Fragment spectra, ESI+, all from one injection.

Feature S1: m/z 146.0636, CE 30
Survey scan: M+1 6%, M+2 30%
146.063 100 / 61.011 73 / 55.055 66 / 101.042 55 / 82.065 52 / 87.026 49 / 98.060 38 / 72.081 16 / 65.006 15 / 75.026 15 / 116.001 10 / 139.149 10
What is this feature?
Composition C6H12NOS+; not identified further. RT = 542 s.
Annotated peaks: m/z 146.063 precursor | m/z 101.042 C5H9S+ (CH3NO lost) | m/z 98.060 C5H8NO+ (CH4S lost) | m/z 87.026 C4H7S+ (C2H5NO lost) | m/z 82.065 C5H8N+ (CH4OS lost) | m/z 75.026 C3H7S+ (C3H5NO lost) | m/z 72.081 C4H10N+ (C2H2OS lost) | m/z 65.006 CH5OS+ (C5H7N lost) | m/z 61.011 C2H5S+ (C4H7NO lost) | m/z 55.055 C4H7+ (C2H5NOS lost)

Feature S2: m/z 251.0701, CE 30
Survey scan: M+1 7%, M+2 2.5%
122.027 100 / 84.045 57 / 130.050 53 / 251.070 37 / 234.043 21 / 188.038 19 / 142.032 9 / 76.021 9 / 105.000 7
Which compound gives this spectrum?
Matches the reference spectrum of gamma-Glutamylcysteine. Formula C8H14N2O5S, ion [M+H]+, structure OC(=O)C(CS)NC(=O)CCC(N)C(=O)O. RT = 542 s.
Annotated peaks: m/z 251.070 precursor | m/z 234.043 C8H12NO5S+ (NH3 lost) | m/z 188.038 C7H10NO3S+ (CH5NO2 lost) | m/z 142.032 C6H8NOS+ | m/z 130.050 C5H8NO3+ | m/z 122.027 C3H8NO2S+ | m/z 105.000 C3H5O2S+ | m/z 84.045 C4H6NO+ | m/z 76.021 C2H6NS+

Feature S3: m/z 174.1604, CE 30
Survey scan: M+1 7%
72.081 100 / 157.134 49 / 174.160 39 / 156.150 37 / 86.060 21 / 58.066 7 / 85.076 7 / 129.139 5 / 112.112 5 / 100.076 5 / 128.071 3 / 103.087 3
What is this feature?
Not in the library, but it fragments like 3-hydroxypropionyl spermidine (NCCCNCCCCNC(=O)CCO) offset by -44.0262 = -C2H4O. Likely C8H19N3O, observed as [M+H]+. The scaffold is a hypothesis. RT = 541 s.
Annotated peaks: m/z 174.160 precursor | m/z 157.134 C8H17N2O+ (NH3 lost) | m/z 156.150 C8H18N3+ (H2O lost) | m/z 129.139 C7H17N2+ (CH3NO lost) | m/z 112.112 C7H14N+ (CH6N2O lost) | m/z 103.087 C4H11N2O+ (C4H9N lost) | m/z 100.076 C5H10NO+ (C3H10N2 lost) | m/z 86.060 C4H8NO+ (C4H12N2 lost) | m/z 72.081 C4H10N+ | m/z 58.066 C3H8N+

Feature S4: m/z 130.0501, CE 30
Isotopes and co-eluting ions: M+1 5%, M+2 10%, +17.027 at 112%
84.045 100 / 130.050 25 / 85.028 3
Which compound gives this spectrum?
Composition C5H8NO3+; not identified further. Possibly formed in the source. RT = 542 s.
Annotated peaks: m/z 130.050 precursor | m/z 84.045 C4H6NO+ (CH2O2 lost)

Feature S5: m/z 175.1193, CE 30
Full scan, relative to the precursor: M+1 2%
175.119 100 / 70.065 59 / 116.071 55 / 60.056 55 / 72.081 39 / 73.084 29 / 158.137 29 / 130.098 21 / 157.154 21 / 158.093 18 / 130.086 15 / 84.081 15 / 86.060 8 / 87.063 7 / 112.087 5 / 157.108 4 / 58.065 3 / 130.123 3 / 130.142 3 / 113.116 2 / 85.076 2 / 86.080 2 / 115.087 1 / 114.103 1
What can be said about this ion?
Composition C6H15N4O2+; not identified further. RT = 542 s.
Annotated peaks: m/z 175.119 precursor | m/z 158.093 C6H12N3O2+ (NH3 lost) | m/z 157.108 C6H13N4O+ (H2O lost) | m/z 130.098 C5H12N3O+ (CH3NO lost) | m/z 116.071 C5H10NO2+ (CH5N3 lost) | m/z 112.087 C5H10N3+ (CH5NO2 lost) | m/z 86.060 C4H8NO+ (C2H7N3O lost) | m/z 84.081 C5H10N+ (CH5N3O2 lost) | m/z 72.081 C4H10N+ | m/z 70.065 C4H8N+ | m/z 58.065 C3H8N+

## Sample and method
Species: Arabidopsis thaliana
Acquired on: Thermo Q Exactive HF hybrid Orbitrap
Sample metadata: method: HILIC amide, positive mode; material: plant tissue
Study: Arabidopsis Nit1 knockout metabolomics
